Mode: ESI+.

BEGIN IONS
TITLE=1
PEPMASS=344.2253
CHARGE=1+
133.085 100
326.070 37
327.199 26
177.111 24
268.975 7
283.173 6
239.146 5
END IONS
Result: C14H30O8, seen as [M+NH4]+; assigned to heptaethylene glycol, OCCOCCOCCOCCOCCOCCOCCO. Likely class: Organooxygen compounds. Estimated probability 0.97. It comes off at 4.0 min.
Candidates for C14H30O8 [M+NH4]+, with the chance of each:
heptaethylene glycol, OCCOCCOCCOCCOCCOCCOCCO 0.97
not listed 0.03
Peak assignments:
m/z 327.199 C14H31O8+
m/z 283.173 C12H27O7+ (*OCCOCCOCCOCCOCCOCCO)
m/z 239.146 C10H23O6+ (*OCCOCCOCCOCCOCCO)
m/z 177.111 C8H17O4+ (*CCOCCOCCOCCO)
m/z 133.085 C6H13O3+ (*CCOCCOCCO)

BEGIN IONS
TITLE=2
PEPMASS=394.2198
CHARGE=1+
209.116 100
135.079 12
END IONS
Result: C21H28O6, seen as [M+NH4]+; assigned to Bisphenol A bis(2,3-dihydroxypropyl) ether, CC(C)(c1ccc(OCC(O)CO)cc1)c1ccc(OCC(O)CO)cc1. Likely class: Benzene and substituted derivatives. Estimated probability 0.97. It comes off at 6.3 min.
Candidates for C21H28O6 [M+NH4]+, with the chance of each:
Bisphenol A bis(2,3-dihydroxypropyl) ether, CC(C)(c1ccc(OCC(O)CO)cc1)c1ccc(OCC(O)CO)cc1 0.97
not listed 0.03
Peak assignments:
m/z 209.116 C12H17O3+ (*C(C)(C)c1ccc(OCC(O)CO)cc1)
m/z 135.079 C9H11O+

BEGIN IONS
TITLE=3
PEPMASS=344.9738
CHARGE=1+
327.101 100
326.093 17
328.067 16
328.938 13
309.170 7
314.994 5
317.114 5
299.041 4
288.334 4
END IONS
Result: Unassigned. It comes off at 7.2 min.

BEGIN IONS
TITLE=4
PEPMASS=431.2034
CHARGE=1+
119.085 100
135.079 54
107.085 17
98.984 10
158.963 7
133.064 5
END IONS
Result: The ion is C24H31O7+. Estimated probability 0.98. It comes off at 7.7 min.
Peak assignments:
m/z 135.079 C9H11O+
m/z 133.064 C9H9O+
m/z 119.085 C9H11+
m/z 107.085 C8H11+

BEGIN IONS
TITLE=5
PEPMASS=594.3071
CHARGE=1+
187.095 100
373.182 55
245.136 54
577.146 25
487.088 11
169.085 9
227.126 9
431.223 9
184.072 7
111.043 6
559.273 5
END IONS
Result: C27H48NO13+; most likely C27H44O13 as [M+NH4]+. No structure assigned. Likely class: Carboxylic acids and derivatives. Estimated probability 0.98. It comes off at 8.3 min.
Peak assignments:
m/z 559.273 C27H43O12+
m/z 431.223 C21H35O9+
m/z 373.182 C18H29O8+
m/z 245.136 C12H21O5+
m/z 227.126 C12H19O4+
m/z 187.095 C9H15O4+
m/z 169.085 C9H13O3+
m/z 111.043 C6H7O2+

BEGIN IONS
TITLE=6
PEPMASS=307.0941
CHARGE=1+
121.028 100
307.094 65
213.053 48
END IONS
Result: C19H15O4+; most likely C19H14O4 as [M+H]+. No structure assigned. Likely class: Benzene and substituted derivatives. Estimated probability 0.92. It comes off at 8.5 min.
Candidates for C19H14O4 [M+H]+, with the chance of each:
O=C(c1ccc(O)cc1)c1ccc(O)cc1-c1ccc(O)cc1 0.16
[4-(4-hydroxyphenoxy)phenyl]-(4-hydroxyphenyl)methanone, O=C(c1ccc(O)cc1)c1ccc(Oc2ccc(O)cc2)cc1 0.04
not listed 0.80
Peak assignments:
m/z 307.094 C19H15O4+ (precursor)
m/z 213.053 C13H9O3+
m/z 121.028 C7H5O2+

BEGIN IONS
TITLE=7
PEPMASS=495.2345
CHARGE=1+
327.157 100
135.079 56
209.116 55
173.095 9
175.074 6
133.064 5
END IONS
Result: C29H35O7+; most likely C29H34O7 as [M+H]+. No structure assigned. Likely class: Benzene and substituted derivatives. Estimated probability 0.95. It comes off at 9.1 min.
Candidates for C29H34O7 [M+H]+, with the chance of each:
CC(=O)c1ccc(OCC(O)COc2ccc(C(C)(C)c3ccc(OCC(O)CO)cc3)cc2)cc1 (in silico) 0.21
not listed 0.79
Peak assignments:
m/z 327.157 C20H23O4+
m/z 209.116 C12H17O3+
m/z 175.074 C11H11O2+
m/z 173.095 C12H13O+
m/z 135.079 C9H11O+
m/z 133.064 C9H9O+

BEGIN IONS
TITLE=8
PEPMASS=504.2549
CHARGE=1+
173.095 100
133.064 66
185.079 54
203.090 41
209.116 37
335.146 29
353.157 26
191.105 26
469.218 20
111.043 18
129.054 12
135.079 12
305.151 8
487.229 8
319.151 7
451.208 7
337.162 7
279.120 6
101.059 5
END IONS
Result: C27H38NO8+; most likely C27H34O8 as [M+NH4]+. No structure assigned. Estimated probability 0.98. It comes off at 9.4 min.
Candidates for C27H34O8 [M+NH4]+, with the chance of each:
CC(C)(c1ccc(OCC(O)COC(=O)CCCCC(=O)O)cc1)c1ccc(OCC2CO2)cc1 (in silico) 0.18
not listed 0.82
Peak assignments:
m/z 487.229 C27H35O8+
m/z 469.218 C27H33O7+
m/z 451.208 C27H31O6+
m/z 353.157 C18H25O7+
m/z 337.162 C18H25O6+
m/z 335.146 C18H23O6+
m/z 319.151 C18H23O5+
m/z 279.120 C15H19O5+
m/z 209.116 C12H17O3+
m/z 203.090 C9H15O5+
m/z 191.105 C12H15O2+
m/z 185.079 C9H13O4+
m/z 173.095 C12H13O+
m/z 135.079 C9H11O+
m/z 133.064 C9H9O+
m/z 129.054 C6H9O3+
m/z 111.043 C6H7O2+
m/z 101.059 C5H9O2+

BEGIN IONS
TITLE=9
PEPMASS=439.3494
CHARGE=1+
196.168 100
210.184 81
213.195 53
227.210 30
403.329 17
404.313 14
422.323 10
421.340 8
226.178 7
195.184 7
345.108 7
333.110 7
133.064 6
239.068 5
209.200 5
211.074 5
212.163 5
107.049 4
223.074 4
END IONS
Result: The ion is C25H47N2O4+. Estimated probability 0.94. It comes off at 9.6 min.
Peak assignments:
m/z 422.323 C25H44NO4+
m/z 421.340 C25H45N2O3+
m/z 404.313 C25H42NO3+
m/z 403.329 C25H43N2O2+
m/z 227.210 C13H27N2O+
m/z 226.178 C13H24NO2+
m/z 213.195 C12H25N2O+
m/z 212.163 C12H22NO2+
m/z 210.184 C13H24NO+
m/z 209.200 C13H25N2+
m/z 196.168 C12H22NO+
m/z 195.184 C12H23N2+
m/z 133.064 C9H9O+
m/z 107.049 C7H7O+

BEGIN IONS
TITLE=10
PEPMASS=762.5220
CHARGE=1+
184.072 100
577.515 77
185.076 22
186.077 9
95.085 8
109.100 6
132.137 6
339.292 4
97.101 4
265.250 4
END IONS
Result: Level 3: PS 34:1 | C40H76NO10P | [M+H]+. It comes off at 10.5 min.
Peak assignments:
m/z 577.515 C37H69O4+
m/z 265.250 C18H33O+
m/z 132.137 C7H18NO+
m/z 109.100 C8H13+
m/z 97.101 C7H13+
m/z 95.085 C7H11+

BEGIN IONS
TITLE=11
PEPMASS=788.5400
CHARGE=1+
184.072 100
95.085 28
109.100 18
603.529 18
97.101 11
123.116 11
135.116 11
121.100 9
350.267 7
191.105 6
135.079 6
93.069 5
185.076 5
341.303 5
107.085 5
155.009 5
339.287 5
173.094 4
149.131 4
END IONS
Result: C42H79NO10P+; most likely C42H78NO10P as [M+H]+. No structure assigned. Likely class: Glycerophospholipids. Estimated probability 0.93. It comes off at 11.1 min.
Peak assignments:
m/z 603.529 C39H71O4+
m/z 350.267 C21H36NO3+
m/z 341.303 C21H41O3+
m/z 339.287 C21H39O3+
m/z 191.105 C12H15O2+
m/z 184.072 C5H15NO4P+
m/z 173.094 C12H13O+
m/z 155.009 C3H8O5P+
m/z 149.131 C11H17+
m/z 135.116 C10H15+
m/z 135.079 C9H11O+
m/z 123.116 C9H15+
m/z 121.100 C9H13+
m/z 109.100 C8H13+
m/z 107.085 C8H11+
m/z 97.101 C7H13+
m/z 95.085 C7H11+
m/z 93.069 C7H9+

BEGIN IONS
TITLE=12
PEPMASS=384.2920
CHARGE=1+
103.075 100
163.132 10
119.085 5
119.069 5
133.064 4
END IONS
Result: C18H42NO7+; most likely C18H38O7 as [M+NH4]+. No structure assigned. Likely class: Organooxygen compounds. Estimated probability 0.98. It comes off at 11.6 min.
Candidates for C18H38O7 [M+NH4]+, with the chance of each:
CCCCOCCOCCOCOCOCCOCCOCCCC (in silico) 0.19
not listed 0.81
Peak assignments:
m/z 163.132 C8H19O3+
m/z 133.064 C9H9O+
m/z 119.085 C9H11+
m/z 119.069 C5H11O3+
m/z 103.075 C5H11O2+

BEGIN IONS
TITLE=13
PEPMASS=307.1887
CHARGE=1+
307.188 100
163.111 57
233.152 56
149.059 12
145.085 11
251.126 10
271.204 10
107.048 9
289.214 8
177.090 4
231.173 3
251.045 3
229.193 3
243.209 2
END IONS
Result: The ion is C18H27O4+. Estimated probability 0.94. It comes off at 12.1 min.
Peak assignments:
m/z 307.188 C18H27O4+ (precursor)
m/z 251.126 C14H19O4+
m/z 233.152 C15H21O2+
m/z 231.173 C16H23O+
m/z 229.193 C17H25+
m/z 177.090 C11H13O2+
m/z 163.111 C11H15O+
m/z 149.059 C9H9O2+
m/z 145.085 C7H13O3+
m/z 107.048 C7H7O+

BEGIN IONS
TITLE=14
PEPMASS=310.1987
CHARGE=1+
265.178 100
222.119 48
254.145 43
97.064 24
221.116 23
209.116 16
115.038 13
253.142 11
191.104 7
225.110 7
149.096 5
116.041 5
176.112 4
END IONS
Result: The ion is C17H28NO4+. Estimated probability 1.00. It comes off at 12.3 min.
Peak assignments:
m/z 265.178 C16H25O3+
m/z 253.142 C14H21O4+
m/z 225.110 C12H17O4+
m/z 221.116 C13H17O3+
m/z 209.116 C12H17O3+
m/z 149.096 C10H13O+
m/z 115.038 C5H7O3+
m/z 97.064 C6H9O+

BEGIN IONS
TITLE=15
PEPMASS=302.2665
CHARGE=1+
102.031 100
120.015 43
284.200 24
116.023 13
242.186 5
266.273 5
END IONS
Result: The ion is C17H36NO3+. Estimated probability 0.92. It comes off at 12.9 min.

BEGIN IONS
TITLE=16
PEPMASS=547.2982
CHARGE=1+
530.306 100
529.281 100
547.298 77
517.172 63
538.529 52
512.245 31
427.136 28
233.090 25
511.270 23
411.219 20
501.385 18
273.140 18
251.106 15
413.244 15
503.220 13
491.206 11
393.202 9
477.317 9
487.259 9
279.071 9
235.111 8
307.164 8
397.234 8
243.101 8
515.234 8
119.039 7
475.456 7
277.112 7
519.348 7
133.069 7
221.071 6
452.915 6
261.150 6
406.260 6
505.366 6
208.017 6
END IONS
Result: No confident match or formula. It comes off at 13.1 min.

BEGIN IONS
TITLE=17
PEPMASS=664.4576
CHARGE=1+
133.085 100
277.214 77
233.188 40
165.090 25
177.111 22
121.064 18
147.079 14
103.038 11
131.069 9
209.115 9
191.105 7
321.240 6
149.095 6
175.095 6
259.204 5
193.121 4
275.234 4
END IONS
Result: C34H66NO11+; most likely C34H62O11 as [M+NH4]+. No structure assigned. Likely class: Benzene and substituted derivatives. Estimated probability 0.97. It comes off at 13.4 min.
Candidates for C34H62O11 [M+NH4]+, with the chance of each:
Oxtoxynol-10, CC(C)(C)CC(C)(C)c1ccc(OCCOCCOCCOCCOCCOCCOCCOCCOCCOCCO)cc1 0.47
CCCCCCCCc1ccc(OCCOCCOCCOCCOCCOCCOCCOCCOCCOCCO)cc1 0.09
CCCCCC(C)(C)c1ccc(OCCOCCOCCOCCOCCOCCOCCOCCOCCOCCO)cc1 0.03
not listed 0.41
Peak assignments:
m/z 321.240 C20H33O3+
m/z 277.214 C18H29O2+
m/z 275.234 C19H31O+
m/z 259.204 C18H27O+
m/z 233.188 C16H25O+
m/z 209.115 C12H17O3+
m/z 193.121 C12H17O2+
m/z 191.105 C12H15O2+
m/z 177.111 C8H17O4+
m/z 175.095 C8H15O4+
m/z 165.090 C10H13O2+
m/z 149.095 C10H13O+
m/z 147.079 C10H11O+
m/z 133.085 C6H13O3+
m/z 131.069 C6H11O3+
m/z 121.064 C8H9O+
m/z 103.038 C4H7O3+

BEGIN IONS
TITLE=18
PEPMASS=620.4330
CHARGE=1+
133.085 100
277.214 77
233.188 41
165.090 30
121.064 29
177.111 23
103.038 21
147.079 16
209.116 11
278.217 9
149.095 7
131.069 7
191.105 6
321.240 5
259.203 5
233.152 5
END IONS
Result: C32H62NO10+; most likely C32H58O10 as [M+NH4]+. No structure assigned. Likely class: Benzene and substituted derivatives. Estimated probability 0.98. It comes off at 13.6 min.
Candidates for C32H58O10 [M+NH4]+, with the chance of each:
Igepal CA, CC(C)(C)CC(C)(C)c1ccc(OCCOCCOCCOCCOCCOCCOCCOCCOCCO)cc1 0.44
CCCCCCCCc1ccc(OCCOCCOCCOCCOCCOCCOCCOCCOCCO)cc1 0.14
not listed 0.42
Peak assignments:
m/z 321.240 C20H33O3+
m/z 277.214 C18H29O2+
m/z 259.203 C18H27O+
m/z 233.188 C16H25O+
m/z 233.152 C15H21O2+
m/z 209.116 C12H17O3+
m/z 191.105 C12H15O2+
m/z 177.111 C8H17O4+
m/z 165.090 C10H13O2+
m/z 149.095 C10H13O+
m/z 147.079 C10H11O+
m/z 133.085 C6H13O3+
m/z 131.069 C6H11O3+
m/z 121.064 C8H9O+
m/z 103.038 C4H7O3+

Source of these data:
Species: Homo sapiens
Instrument: LTQ Orbitrap Velos
Preparation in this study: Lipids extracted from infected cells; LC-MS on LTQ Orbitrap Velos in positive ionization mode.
Run details: method: lipidomics, positive ionization, LTQ Orbitrap Velos; treatment: icSARS-CoV delta ORF6 mutant infection; strain: 2B4; material: cells; time: 24 h post-infection; dose: MOI 5
Data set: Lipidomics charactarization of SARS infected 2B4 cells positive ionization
